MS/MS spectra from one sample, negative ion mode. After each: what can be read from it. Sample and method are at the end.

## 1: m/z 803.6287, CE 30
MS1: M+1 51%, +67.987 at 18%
78.9589 [9%](O3P-)  150.1001 [9%]  168.0428 [28%](C4H11NO4P-)  207.8940 [10%]  226.7838 [11%]  279.2342 [10%](C18H31O2-)  280.2363 [12%]  354.3248 [9%]  408.4964 [10%]  715.0804 [12%]  743.6058 [100%](C42H84N2O6P- (loss of C2H4O2))
Assignment: sphingomyelin; SM 38:1;O2; C43H87N2O6P; [M+HCOO]-. Sum composition; the individual chains are not resolved. Retention time: 828 s.

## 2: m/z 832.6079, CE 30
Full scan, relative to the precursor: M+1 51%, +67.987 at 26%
168.0427 [11%](C4H11NO4P-)  258.1264 [5%](C12H21NO3P-)  279.2332 [8%](C18H31O2-)  281.2488 [100%](C18H33O2-)  283.2646 [45%](C18H35O2-)  317.7124 [5%]  328.3777 [5%]  405.9703 [4%]  546.7979 [4%]  714.7783 [5%]  746.0108 [5%]  772.5804 [5%]  772.6440 [61%]  806.2641 [5%]
Assignment: Lipid: PC 18:0_18:1 (C44H86NO8P, [M+HCOO]-). Chain lengths come from the fragments; sn-positions and double-bond positions are open. Retention time: 835 s.

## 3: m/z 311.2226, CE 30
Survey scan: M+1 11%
125.9484 [35%]  139.1124 [39%](C9H15O-)  146.9610 [52%]  149.0971 [70%](C10H13O-)  171.1026 [91%](C9H15O3-)  174.9561 [79%]  179.1573 [30%]  211.1343 [43%](C12H19O3-)  244.0489 [37%]  293.2122 [100%](C18H29O3- (loss of H2O))  305.7131 [31%]  311.2230 [75%](precursor)
Assignment: The ion is C18H31O4-. Retention time: 852 s.

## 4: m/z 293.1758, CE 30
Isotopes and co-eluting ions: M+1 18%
192.1154 [5%]  220.1469 [41%](C14H20O2-•)  221.1548 [100%](C14H21O2- (loss of C3H4O2))  236.1055 [62%](C13H16O4-•)
Assignment: Precursor ion composition C17H25O4-; no structure assigned. Retention time: 865 s.

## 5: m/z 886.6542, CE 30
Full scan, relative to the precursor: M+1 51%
148.8233 [5%]  148.8330 [13%]  279.2330 [100%](C18H31O2-)  339.3271 [32%](C22H43O2-)  502.1252 [4%]  826.6302 [6%](C47H89NO8P- (loss of C2H4O2))
Assignment: Lipid: PC 18:2_22:0 (C48H92NO8P, [M+HCOO]-). Chain lengths come from the fragments; sn-positions and double-bond positions are open. Retention time: 864 s.

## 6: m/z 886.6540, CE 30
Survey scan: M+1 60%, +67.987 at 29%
168.0437 [4%](C4H11NO4P-)  199.2283 [5%]  279.2331 [100%](C18H31O2-)  281.2484 [6%](C18H33O2-)  295.1499 [5%](C23H19-)  339.3268 [34%](C22H43O2-)  409.4448 [5%]  466.7190 [5%]  543.0838 [4%]  826.6345 [6%](C47H89NO8P- (loss of C2H4O2))
Assignment: Fragments are those of a phosphatidylcholine. Mass fits PC 18:2_22:0, C48H92NO8P, as [M+HCOO]-. Chain lengths come from the fragments; sn-positions and double-bond positions are open. Retention time: 854 s.

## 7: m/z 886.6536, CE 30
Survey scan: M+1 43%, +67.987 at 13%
148.8330 [11%]  279.2330 [100%](C18H31O2-)  339.3268 [37%](C22H43O2-)
Assignment: phosphatidylcholine; PC 18:2_22:0; C48H92NO8P; [M+HCOO]-. Double-bond positions are not determined. Retention time: 859 s.

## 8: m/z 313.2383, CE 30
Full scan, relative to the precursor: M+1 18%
75.0085 [33%](C2H3O3-)  111.9712 [14%]  113.8496 [13%]  129.0918 [22%](C7H13O2-)  141.8181 [13%]  183.1390 [44%](C11H19O2-)  201.1129 [43%](C10H17O4-)  252.1166 [13%]  255.2331 [29%](C16H31O2- (loss of C2H2O2))  260.8208 [12%]  277.2167 [18%](C18H29O2- (loss of 2 H2O))  295.2276 [21%](C18H31O3- (loss of H2O))  313.2383 [100%](precursor)
Assignment: The ion is C18H33O4-. May be an in-source fragment. Retention time: 841 s.

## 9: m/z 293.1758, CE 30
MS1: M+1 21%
192.1156 [5%]  220.1470 [41%](C14H20O2-•)  221.1547 [100%](C14H21O2- (loss of C3H4O2))  236.1055 [59%](C13H16O4-•)
Assignment: Precursor ion composition C17H25O4-; no structure assigned. Retention time: 829 s.

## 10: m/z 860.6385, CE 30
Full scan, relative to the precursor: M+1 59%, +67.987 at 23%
96.1251 [4%]  155.1829 [5%]  248.9610 [4%]  281.2487 [100%](C18H33O2-)  311.2962 [35%](C20H39O2-)  395.9297 [5%]  410.1323 [6%]  536.3696 [5%](C27H55NO7P-)  569.1085 [5%]  636.3710 [5%]  800.6158 [6%](C45H87NO8P- (loss of C2H4O2))
Assignment: Lipid: PC 18:1_20:0 (C46H90NO8P, [M+HCOO]-). Chain lengths come from the fragments; sn-positions and double-bond positions are open. Retention time: 846 s.

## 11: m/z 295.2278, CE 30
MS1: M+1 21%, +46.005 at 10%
92.9631 [9%]  241.8863 [10%]  277.2173 [27%](C18H29O2- (loss of H2O))  295.2284 [100%](precursor)
Assignment: The ion is C18H31O3-. Likely class: Fatty Acyls. Retention time: 872 s.

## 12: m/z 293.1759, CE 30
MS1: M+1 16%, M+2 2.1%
192.1156 [5%]  220.1470 [45%](C14H20O2-•)  221.1548 [100%](C14H21O2- (loss of C3H4O2))  236.1056 [65%](C13H16O4-•)
Assignment: Level 4: C17H25O4-. Retention time: 879 s.

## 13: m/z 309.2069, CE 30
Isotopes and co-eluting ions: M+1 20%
78.0600 [42%]  83.0498 [45%](C5H7O-)  104.9539 [43%]  137.0968 [100%](C9H13O-)  152.0842 [86%](C9H12O2-•)  171.1025 [45%](C9H15O3-)  291.1968 [98%](C18H27O3- (loss of H2O))
Assignment: The ion is C18H29O4-. Retention time: 860 s.

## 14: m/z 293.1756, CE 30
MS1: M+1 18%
192.1155 [7%]  220.1469 [47%](C14H20O2-•)  221.1548 [100%](C14H21O2- (loss of C3H4O2))  236.1055 [62%](C13H16O4-•)
Assignment: Formula only (level 4): ion C17H25O4-; adduct uncertain. Retention time: 860 s.

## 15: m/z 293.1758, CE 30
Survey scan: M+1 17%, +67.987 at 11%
192.1153 [4%]  220.1470 [43%](C14H20O2-•)  221.1548 [100%](C14H21O2- (loss of C3H4O2))  236.1055 [60%](C13H16O4-•)
Assignment: Formula C17H26O4 ([M-H]-), rings plus double bonds: 5. No structure assigned. Retention time: 855 s.

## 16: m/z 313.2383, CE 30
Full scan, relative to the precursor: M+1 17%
75.0084 [25%](C2H3O3-)  83.9139 [12%]  98.9762 [15%]  129.0919 [16%](C7H13O2-)  133.8898 [12%]  183.1384 [27%](C11H19O2-)  201.1130 [53%](C10H17O4-)  255.2326 [33%](C16H31O2- (loss of C2H2O2))  277.2168 [24%](C18H29O2- (loss of 2 H2O))  302.9880 [13%]  313.2386 [100%](precursor)
Assignment: The ion is C18H33O4-. Likely class: Fatty Acyls. May be an in-source fragment. Retention time: 847 s.

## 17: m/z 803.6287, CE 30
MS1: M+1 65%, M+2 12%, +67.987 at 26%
148.8146 [14%]  148.8204 [19%]  148.8263 [15%]  148.8324 [41%]  148.8385 [14%]  148.8443 [11%]  148.8501 [13%]  148.8561 [12%]  168.0429 [12%](C4H11NO4P-)  187.9357 [8%]  216.0929 [9%]  279.2331 [16%](C18H31O2-)  743.6064 [100%](C42H84N2O6P- (loss of C2H4O2))  789.7589 [9%]
Assignment: SM 38:1;O2, C43H87N2O6P, [M+HCOO]-; sphingomyelin by its class-specific fragments. Retention time: 836 s.

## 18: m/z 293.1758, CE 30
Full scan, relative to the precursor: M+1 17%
220.1470 [42%](C14H20O2-•)  221.1548 [100%](C14H21O2- (loss of C3H4O2))  236.1055 [63%](C13H16O4-•)
Assignment: The ion is best explained as C17H25O4-. Retention time: 883 s.

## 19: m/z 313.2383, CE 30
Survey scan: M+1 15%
75.0087 [25%](C2H3O3-)  92.9281 [13%]  129.0921 [23%](C7H13O2-)  171.1022 [14%](C9H15O3-)  183.1389 [39%](C11H19O2-)  201.1133 [61%](C10H17O4-)  255.2325 [32%](C16H31O2- (loss of C2H2O2))  258.2931 [13%]  295.2273 [22%](C18H31O3- (loss of H2O))  313.2383 [100%](precursor)
Assignment: The ion is C18H33O4-. Likely class: Fatty Acyls. May be an in-source fragment. Retention time: 834 s.

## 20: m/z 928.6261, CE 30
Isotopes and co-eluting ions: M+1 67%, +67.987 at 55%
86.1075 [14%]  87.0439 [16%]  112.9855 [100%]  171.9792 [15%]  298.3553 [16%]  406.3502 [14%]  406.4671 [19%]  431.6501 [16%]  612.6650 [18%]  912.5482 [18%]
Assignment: No confident match or formula. Retention time: 836 s.

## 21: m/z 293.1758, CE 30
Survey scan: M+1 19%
192.1156 [4%]  220.1470 [45%](C14H20O2-•)  221.1548 [100%](C14H21O2- (loss of C3H4O2))  236.1056 [58%](C13H16O4-•)
Assignment: Level 4: C17H25O4-. Retention time: 870 s.

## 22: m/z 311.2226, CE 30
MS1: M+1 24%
89.0736 [38%]  171.1026 [56%](C9H15O3-)  174.9558 [57%]  293.2128 [100%](C18H29O3- (loss of H2O))  311.2226 [74%](precursor)
Assignment: The ion is C18H31O4-. Retention time: 858 s.

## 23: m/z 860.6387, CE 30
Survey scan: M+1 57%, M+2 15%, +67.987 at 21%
281.2487 [100%](C18H33O2-)  283.2644 [5%](C18H35O2-)  311.2958 [36%](C20H39O2-)  536.3722 [4%](C27H55NO7P-)  800.6196 [6%](C45H87NO8P- (loss of C2H4O2))
Assignment: Lipid: PC 18:1_20:0 (C46H90NO8P, [M+HCOO]-). Retention time: 839 s.

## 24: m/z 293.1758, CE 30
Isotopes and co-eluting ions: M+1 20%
192.1156 [5%]  220.1470 [37%](C14H20O2-•)  221.1548 [100%](C14H21O2- (loss of C3H4O2))  236.1056 [58%](C13H16O4-•)
Assignment: The ion is best explained as C17H25O4-. Retention time: 874 s.

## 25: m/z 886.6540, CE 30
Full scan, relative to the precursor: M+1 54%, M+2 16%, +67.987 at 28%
279.2331 [100%](C18H31O2-)  339.3270 [40%](C22H43O2-)  826.6366 [4%](C47H89NO8P- (loss of C2H4O2))
Assignment: phosphatidylcholine; PC 18:2_22:0; C48H92NO8P; [M+HCOO]-. Double-bond positions are not determined. Retention time: 847 s.

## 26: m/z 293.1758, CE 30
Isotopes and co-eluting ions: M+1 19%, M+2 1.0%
192.1158 [5%]  220.1469 [41%](C14H20O2-•)  221.1547 [100%](C14H21O2- (loss of C3H4O2))  236.1055 [60%](C13H16O4-•)
Assignment: Formula only (level 4): C17H26O4, [M-H]-. Retention time: 844 s.

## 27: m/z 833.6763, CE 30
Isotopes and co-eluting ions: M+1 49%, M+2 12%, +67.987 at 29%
78.9587 [9%](O3P-)  168.0431 [16%](C4H11NO4P-)  177.8913 [7%]  192.9372 [7%]  212.0334 [7%](C5H11NO6P-)  280.7939 [7%]  281.2485 [28%](C18H33O2-)  282.2520 [31%]  283.2644 [16%](C18H35O2-)  284.2683 [9%]  333.2202 [8%]  343.3075 [8%]  450.6531 [8%]  773.6545 [100%](C44H90N2O6P- (loss of C2H4O2))
Assignment: [M+HCOO]- of SM 40:0;O2, C45H93N2O6P (rule-based lipid annotation). Only the total of carbons and double bonds is known. Retention time: 841 s.

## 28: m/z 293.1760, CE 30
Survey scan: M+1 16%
192.1155 [5%]  220.1470 [46%](C14H20O2-•)  221.1548 [100%](C14H21O2- (loss of C3H4O2))  236.1055 [62%](C13H16O4-•)
Assignment: Precursor ion composition C17H25O4-; no structure assigned. Retention time: 888 s.

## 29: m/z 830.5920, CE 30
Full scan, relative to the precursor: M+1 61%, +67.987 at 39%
99.9307 [7%]  100.8935 [7%]  148.0204 [6%]  165.8887 [6%]  279.2330 [100%](C18H31O2-)  281.2487 [34%](C18H33O2-)  283.2647 [31%](C18H35O2-)  618.8144 [8%]
Assignment: C45H85NO10P-; most likely C44H84NO8P as [M+HCOO]-. No structure assigned. Likely class: Glycerophospholipids. Retention time: 843 s.

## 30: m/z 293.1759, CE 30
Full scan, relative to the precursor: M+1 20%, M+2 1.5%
192.1155 [6%]  220.1469 [48%](C14H20O2-•)  221.1547 [100%](C14H21O2- (loss of C3H4O2))  236.1055 [60%](C13H16O4-•)
Assignment: Precursor ion composition C17H25O4-; no structure assigned. Retention time: 893 s.

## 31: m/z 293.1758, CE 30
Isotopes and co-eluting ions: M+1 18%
192.1153 [4%]  220.1470 [45%](C14H20O2-•)  221.1547 [100%](C14H21O2- (loss of C3H4O2))  236.1055 [63%](C13H16O4-•)
Assignment: The ion is best explained as C17H25O4-. Retention time: 837 s.

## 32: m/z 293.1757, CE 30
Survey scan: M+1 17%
192.1155 [5%]  220.1470 [40%](C14H20O2-•)  221.1548 [100%](C14H21O2- (loss of C3H4O2))  236.1055 [60%](C13H16O4-•)
Assignment: Level 4: C17H25O4-. Retention time: 849 s.

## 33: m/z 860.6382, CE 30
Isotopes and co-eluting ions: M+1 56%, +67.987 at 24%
281.2486 [100%](C18H33O2-)  283.2640 [6%](C18H35O2-)  311.2957 [43%](C20H39O2-)  800.6220 [6%]
Assignment: Head-group and chain ions give phosphatidylcholine: PC 18:1_20:0, C46H90NO8P, [M+HCOO]-. Double-bond positions are not determined. Retention time: 832 s.

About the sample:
Organism: Helicoverpa armigera
MS platform: Thermo Fusion Tribrid Orbitrap
Sample: method: negative mode; medium: artificial diet; treatment: artificial diet (control); time: mid response (12-24 h); material: whole larvae; sample source: Mid
Title: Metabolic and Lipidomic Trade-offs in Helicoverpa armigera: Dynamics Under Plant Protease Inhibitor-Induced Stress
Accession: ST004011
